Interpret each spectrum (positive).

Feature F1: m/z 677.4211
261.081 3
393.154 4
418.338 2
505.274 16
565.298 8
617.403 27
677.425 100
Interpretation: Unassigned. RT = 5.9 min

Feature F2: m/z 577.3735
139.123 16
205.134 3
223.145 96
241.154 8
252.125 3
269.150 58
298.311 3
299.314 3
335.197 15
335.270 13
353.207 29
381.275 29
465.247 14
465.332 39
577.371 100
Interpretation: No annotation. RT = 6.0 min

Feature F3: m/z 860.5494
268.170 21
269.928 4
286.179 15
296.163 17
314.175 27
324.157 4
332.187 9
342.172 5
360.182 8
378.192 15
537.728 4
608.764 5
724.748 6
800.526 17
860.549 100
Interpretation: No confident match or formula. RT = 6.0 min

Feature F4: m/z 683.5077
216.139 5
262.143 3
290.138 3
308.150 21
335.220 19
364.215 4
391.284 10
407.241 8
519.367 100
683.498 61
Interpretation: No confident match or formula. RT = 6.1 min

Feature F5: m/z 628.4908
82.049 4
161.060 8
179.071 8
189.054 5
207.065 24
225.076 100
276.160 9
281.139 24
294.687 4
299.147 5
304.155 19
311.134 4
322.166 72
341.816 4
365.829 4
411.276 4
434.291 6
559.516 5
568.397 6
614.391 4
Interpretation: Unknown. RT = 6.1 min

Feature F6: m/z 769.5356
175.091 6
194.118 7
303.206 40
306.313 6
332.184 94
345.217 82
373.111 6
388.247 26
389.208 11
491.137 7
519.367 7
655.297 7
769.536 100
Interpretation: No confident match or formula. RT = 6.1 min

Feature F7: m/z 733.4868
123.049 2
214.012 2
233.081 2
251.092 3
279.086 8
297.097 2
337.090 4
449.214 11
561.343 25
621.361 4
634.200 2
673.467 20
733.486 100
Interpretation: Unassigned. RT = 6.2 min

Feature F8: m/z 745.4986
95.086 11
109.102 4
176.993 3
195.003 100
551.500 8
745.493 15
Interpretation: Likely formula C38H75O10P ([M+Na]+, ion C38H75NaO10P+). (p = 0.99). RT = 6.2 min.
Assigned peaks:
95.086 C7H11+
109.102 C8H13+
195.003 C3H9NaO6P+
551.500 C33H68NaO4+
745.493 C38H75NaO10P+ precursor

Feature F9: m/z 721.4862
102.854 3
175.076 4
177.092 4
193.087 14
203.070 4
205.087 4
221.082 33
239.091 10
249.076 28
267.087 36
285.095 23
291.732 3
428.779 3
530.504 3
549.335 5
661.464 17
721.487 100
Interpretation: Not annotated. RT = 6.3 min

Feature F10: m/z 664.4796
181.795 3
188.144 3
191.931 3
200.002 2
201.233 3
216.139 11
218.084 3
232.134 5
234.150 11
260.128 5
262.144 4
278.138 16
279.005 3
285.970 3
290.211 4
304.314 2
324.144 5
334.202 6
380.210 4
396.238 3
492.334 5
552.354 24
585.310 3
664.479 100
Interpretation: No confident match or formula. RT = 6.3 min

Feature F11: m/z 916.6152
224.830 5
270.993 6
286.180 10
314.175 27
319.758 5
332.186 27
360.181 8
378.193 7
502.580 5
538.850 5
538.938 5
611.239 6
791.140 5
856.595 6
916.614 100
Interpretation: No confident match or formula. RT = 6.4 min

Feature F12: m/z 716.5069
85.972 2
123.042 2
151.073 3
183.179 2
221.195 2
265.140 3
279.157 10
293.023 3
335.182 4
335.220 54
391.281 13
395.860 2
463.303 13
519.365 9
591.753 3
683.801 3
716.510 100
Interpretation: Not annotated. RT = 6.4 min

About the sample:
Organism or sample type: Bacillus subtilis
Instrument: Q Exactive
Sample: genotype: surfactin (srf) cluster knockout
Dataset: IIN - Bacillus subtilis delta-SRF
Keywords: Metabolomics, Surfactine, Bacillus subtilis, Ion Identity Networking
